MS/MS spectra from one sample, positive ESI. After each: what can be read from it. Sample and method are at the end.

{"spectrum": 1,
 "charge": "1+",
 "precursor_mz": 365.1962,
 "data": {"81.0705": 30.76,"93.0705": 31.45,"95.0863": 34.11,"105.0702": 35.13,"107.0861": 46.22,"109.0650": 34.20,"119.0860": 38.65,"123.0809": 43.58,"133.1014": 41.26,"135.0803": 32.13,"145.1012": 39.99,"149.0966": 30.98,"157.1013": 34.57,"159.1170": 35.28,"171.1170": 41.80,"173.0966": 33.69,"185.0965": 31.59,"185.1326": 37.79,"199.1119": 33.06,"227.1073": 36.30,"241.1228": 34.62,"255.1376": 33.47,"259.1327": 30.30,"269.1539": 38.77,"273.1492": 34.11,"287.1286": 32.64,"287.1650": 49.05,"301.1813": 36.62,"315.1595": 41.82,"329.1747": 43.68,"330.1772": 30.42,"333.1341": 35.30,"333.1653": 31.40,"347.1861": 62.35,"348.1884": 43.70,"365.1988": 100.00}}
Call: C20H29O6+; most likely C20H28O6 as [M+H]+. No structure assigned. (p = 0.83). Eluted at 7.4 min.
Peaks: 365.1988 C20H29O6+ precursor; 347.1861 C20H27O5+ (H2O lost); 329.1747 C20H25O4+ (2 H2O lost); 315.1595 C19H23O4+ (CH6O2 lost); 301.1813 C19H25O3+ (CH2O2 + H2O lost); 287.1650 C18H23O3+ (C2H6O3 lost); 287.1286 C17H19O4+ (C3H10O2 lost); 273.1492 C17H21O3+ (C3H8O3 lost); 269.1539 C18H21O2+ (C2H8O4 lost); 199.1119 C14H15O+ (C6H14O5 lost); 185.1326 C14H17+ (C6H12O6 lost); 185.0965 C13H13O+ (C7H16O5 lost); 173.0966 C12H13O+ (C8H16O5 lost); 171.1170 C13H15+ (C7H14O6 lost); 159.1170 C12H15+; 157.1013 C12H13+; 149.0966 C10H13O+; 135.0803 C9H11O+; 123.0809 C8H11O+; 119.0860 C9H11+; 109.0650 C7H9O+; 107.0861 C8H11+; 105.0702 C8H9+; 95.0863 C7H11+; 93.0705 C7H9+; 81.0705 C6H9+

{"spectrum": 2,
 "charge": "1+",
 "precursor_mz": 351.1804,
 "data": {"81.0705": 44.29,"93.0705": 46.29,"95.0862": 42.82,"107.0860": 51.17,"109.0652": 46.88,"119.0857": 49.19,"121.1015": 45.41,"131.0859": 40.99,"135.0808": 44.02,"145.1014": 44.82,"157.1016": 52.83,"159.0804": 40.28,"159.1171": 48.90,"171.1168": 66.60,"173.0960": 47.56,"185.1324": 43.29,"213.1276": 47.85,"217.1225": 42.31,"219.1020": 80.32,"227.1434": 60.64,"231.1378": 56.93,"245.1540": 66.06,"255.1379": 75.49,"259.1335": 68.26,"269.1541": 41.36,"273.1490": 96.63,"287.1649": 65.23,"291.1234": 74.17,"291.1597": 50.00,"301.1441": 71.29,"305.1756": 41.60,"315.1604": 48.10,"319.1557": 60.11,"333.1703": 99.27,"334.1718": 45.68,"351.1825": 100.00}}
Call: Composition C19H27O6+; not identified further. (p = 1.00). Eluted at 7.5 min.
Peaks: 351.1825 C19H27O6+ precursor; 333.1703 C19H25O5+ (H2O lost); 319.1557 C18H23O5+ (CH4O lost); 315.1604 C19H23O4+ (2 H2O lost); 305.1756 C18H25O4+ (CH2O2 lost); 301.1441 C18H21O4+ (CH6O2 lost); 291.1597 C17H23O4+ (C2H4O2 lost); 291.1234 C16H19O5+ (C3H8O lost); 287.1649 C18H23O3+ (CH2O2 + H2O lost); 273.1490 C17H21O3+ (C2H6O3 lost); 269.1541 C18H21O2+ (CH6O4 lost); 259.1335 C16H19O3+ (C3H8O3 lost); 255.1379 C17H19O2+ (C2H8O4 lost); 245.1540 C16H21O2+ (C3H6O4 lost); 231.1378 C15H19O2+ (C4H8O4 lost); 227.1434 C16H19O+ (C3H8O5 lost); 219.1020 C13H15O3+ (C6H12O3 lost); 217.1225 C14H17O2+ (C5H10O4 lost); 213.1276 C15H17O+ (C4H10O5 lost); 185.1324 C14H17+ (C5H10O6 lost); 173.0960 C12H13O+ (C7H14O5 lost); 171.1168 C13H15+ (C6H12O6 lost); 159.1171 C12H15+ (C7H12O6 lost); 159.0804 C11H11O+ (C8H16O5 lost); 157.1016 C12H13+ (C7H14O6 lost); 135.0808 C9H11O+; 131.0859 C10H11+; 121.1015 C9H13+; 119.0857 C9H11+; 109.0652 C7H9O+; 107.0860 C8H11+; 95.0862 C7H11+; 93.0705 C7H9+; 81.0705 C6H9+

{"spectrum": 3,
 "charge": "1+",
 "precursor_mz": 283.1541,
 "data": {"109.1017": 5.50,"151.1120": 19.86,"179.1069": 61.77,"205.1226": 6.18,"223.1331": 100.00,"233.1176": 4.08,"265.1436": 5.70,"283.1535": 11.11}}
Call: C15H23O5+; most likely C15H22O5 as [M+H]+. No structure assigned. (p = 0.95). Eluted at 7.5 min.
Peaks: 283.1535 C15H23O5+ precursor; 265.1436 C15H21O4+ (H2O lost); 233.1176 C14H17O3+ (CH6O2 lost); 223.1331 C13H19O3+ (C2H4O2 lost); 205.1226 C13H17O2+ (C2H6O3 lost); 179.1069 C11H15O2+ (C4H8O3 lost); 151.1120 C10H15O+ (C5H8O4 lost); 109.1017 C8H13+ (C7H10O5 lost)

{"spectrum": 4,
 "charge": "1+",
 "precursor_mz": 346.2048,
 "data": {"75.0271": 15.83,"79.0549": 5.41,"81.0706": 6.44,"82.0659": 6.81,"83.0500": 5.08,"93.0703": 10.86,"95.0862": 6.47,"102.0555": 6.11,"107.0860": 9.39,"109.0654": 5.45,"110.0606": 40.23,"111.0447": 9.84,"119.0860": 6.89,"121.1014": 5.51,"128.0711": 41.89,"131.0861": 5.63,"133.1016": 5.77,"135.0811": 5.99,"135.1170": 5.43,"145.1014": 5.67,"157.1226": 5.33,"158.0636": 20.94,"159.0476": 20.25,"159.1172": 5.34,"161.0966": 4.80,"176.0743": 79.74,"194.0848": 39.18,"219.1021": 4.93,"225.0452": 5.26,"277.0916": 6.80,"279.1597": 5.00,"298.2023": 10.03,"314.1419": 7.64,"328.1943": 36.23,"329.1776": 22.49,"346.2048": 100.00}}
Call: Ion formula probably C17H32NO4S+. (p = 0.87). Eluted at 7.5 min.
Peaks: 346.2048 C17H32NO4S+ precursor; 328.1943 C17H30NO3S+ (H2O lost); 298.2023 C16H28NO4+ (CH4S lost); 194.0848 C7H16NO3S+ (C10H16O lost); 176.0743 C7H14NO2S+ (C10H18O2 lost); 161.0966 C11H13O+ (C6H19NO3S lost); 159.1172 C12H15+ (C5H17NO4S lost); 159.0476 C7H11O2S+ (C10H21NO2 lost); 158.0636 C7H12NOS+ (C10H20O3 lost); 157.1226 C9H17O2+ (C8H15NO2S lost); 135.1170 C10H15+; 135.0811 C9H11O+; 131.0861 C10H11+; 128.0711 C6H10NO2+; 121.1014 C9H13+; 119.0860 C9H11+; 111.0447 C6H7O2+; 110.0606 C6H8NO+; 109.0654 C7H9O+; 107.0860 C8H11+; 102.0555 C4H8NO2+; 95.0862 C7H11+; 93.0703 C7H9+; 83.0500 C5H7O+; 82.0659 C5H8N+; 81.0706 C6H9+; 79.0549 C6H7+; 75.0271 C3H7S+

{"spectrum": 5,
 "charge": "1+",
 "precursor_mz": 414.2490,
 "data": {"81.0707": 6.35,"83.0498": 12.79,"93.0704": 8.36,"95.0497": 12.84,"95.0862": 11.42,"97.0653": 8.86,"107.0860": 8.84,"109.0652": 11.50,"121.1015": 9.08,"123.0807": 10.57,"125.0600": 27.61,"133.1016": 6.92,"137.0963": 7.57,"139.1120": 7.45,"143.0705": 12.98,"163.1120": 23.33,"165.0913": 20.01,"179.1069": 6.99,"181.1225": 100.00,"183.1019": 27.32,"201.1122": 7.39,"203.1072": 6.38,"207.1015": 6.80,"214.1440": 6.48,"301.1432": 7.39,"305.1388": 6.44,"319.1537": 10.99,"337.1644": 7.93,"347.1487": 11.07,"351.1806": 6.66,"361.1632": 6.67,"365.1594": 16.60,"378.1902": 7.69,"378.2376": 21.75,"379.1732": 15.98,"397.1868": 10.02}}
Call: C21H36NO7+; most likely C21H32O7 as [M+NH4]+. No structure assigned. (p = 0.91). Eluted at 7.5 min.
Peaks: 351.1806 C19H27O6+ (C2H9NO lost); 214.1440 C11H20NO3+; 207.1015 C12H15O3+; 203.1072 C13H15O2+; 201.1122 C10H17O4+; 183.1019 C10H15O3+; 181.1225 C11H17O2+; 179.1069 C11H15O2+; 165.0913 C10H13O2+; 163.1120 C11H15O+; 143.0705 C7H11O3+; 139.1120 C9H15O+; 137.0963 C9H13O+; 125.0600 C7H9O2+; 123.0807 C8H11O+; 121.1015 C9H13+; 109.0652 C7H9O+; 107.0860 C8H11+; 97.0653 C6H9O+; 95.0862 C7H11+; 95.0497 C6H7O+; 93.0704 C7H9+; 83.0498 C5H7O+; 81.0707 C6H9+

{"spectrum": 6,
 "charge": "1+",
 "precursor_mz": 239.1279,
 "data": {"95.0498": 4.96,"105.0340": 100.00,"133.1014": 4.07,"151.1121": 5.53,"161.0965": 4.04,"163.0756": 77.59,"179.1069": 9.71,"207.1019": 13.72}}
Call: C13H19O4+; most likely C13H18O4 as [M+H]+. No structure assigned. Likely class: Benzene and substituted derivatives. (p = 0.95). Eluted at 7.5 min.
Peaks: 207.1019 C12H15O3+ (CH4O lost); 179.1069 C11H15O2+ (C2H4O2 lost); 163.0756 C10H11O2+ (C3H8O2 lost); 161.0965 C11H13O+ (C2H6O3 lost); 151.1121 C10H15O+ (C3H4O3 lost); 105.0340 C7H5O+ (C6H14O3 lost); 95.0498 C6H7O+ (C7H12O3 lost)

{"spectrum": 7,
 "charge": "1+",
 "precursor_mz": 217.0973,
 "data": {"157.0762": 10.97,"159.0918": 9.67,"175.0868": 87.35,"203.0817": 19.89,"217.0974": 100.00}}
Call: C12H13N2O2+; most likely C12H12N2O2 as [M+H]+. No structure assigned. (p = 0.99). Eluted at 7.5 min.
Peaks: 217.0974 C12H13N2O2+ precursor; 203.0817 C11H11N2O2+ (CH2 lost); 175.0868 C10H11N2O+ (C2H2O lost); 159.0918 C10H11N2+ (C2H2O2 lost); 157.0762 C10H9N2+ (C2H4O2 lost)

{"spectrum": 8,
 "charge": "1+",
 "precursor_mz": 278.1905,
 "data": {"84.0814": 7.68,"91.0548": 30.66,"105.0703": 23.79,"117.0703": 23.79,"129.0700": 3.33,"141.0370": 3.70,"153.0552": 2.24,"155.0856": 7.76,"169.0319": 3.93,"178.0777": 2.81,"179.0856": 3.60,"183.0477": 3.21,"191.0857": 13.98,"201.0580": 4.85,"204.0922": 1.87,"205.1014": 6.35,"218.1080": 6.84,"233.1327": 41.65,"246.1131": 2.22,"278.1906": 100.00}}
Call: Composition C20H24N+; not identified further. Likely class: Dibenzocycloheptenes. (p = 1.00). Eluted at 7.6 min.
Peaks: 278.1906 C20H24N+ precursor; 233.1327 C18H17+ (C2H7N lost); 205.1014 C16H13+ (C4H11N lost); 191.0857 C15H11+ (C5H13N lost); 179.0856 C14H11+ (C6H13N lost); 155.0856 C12H11+ (C8H13N lost); 129.0700 C10H9+ (C10H15N lost); 117.0703 C9H9+ (C11H15N lost); 105.0703 C8H9+ (C12H15N lost); 91.0548 C7H7+ (C13H17N lost); 84.0814 C5H10N+ (C15H14 lost)

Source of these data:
Source given for the study: environmental samples
Instrument: Q Exactive
Study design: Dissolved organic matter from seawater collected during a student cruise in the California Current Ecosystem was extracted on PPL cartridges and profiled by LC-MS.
Extract: solid-phase extraction, PPL cartridge
Setting: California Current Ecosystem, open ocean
Material: seawater dissolved organic matter
Study: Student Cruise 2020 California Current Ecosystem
Tags: DOM, Ocean, CCE
Repository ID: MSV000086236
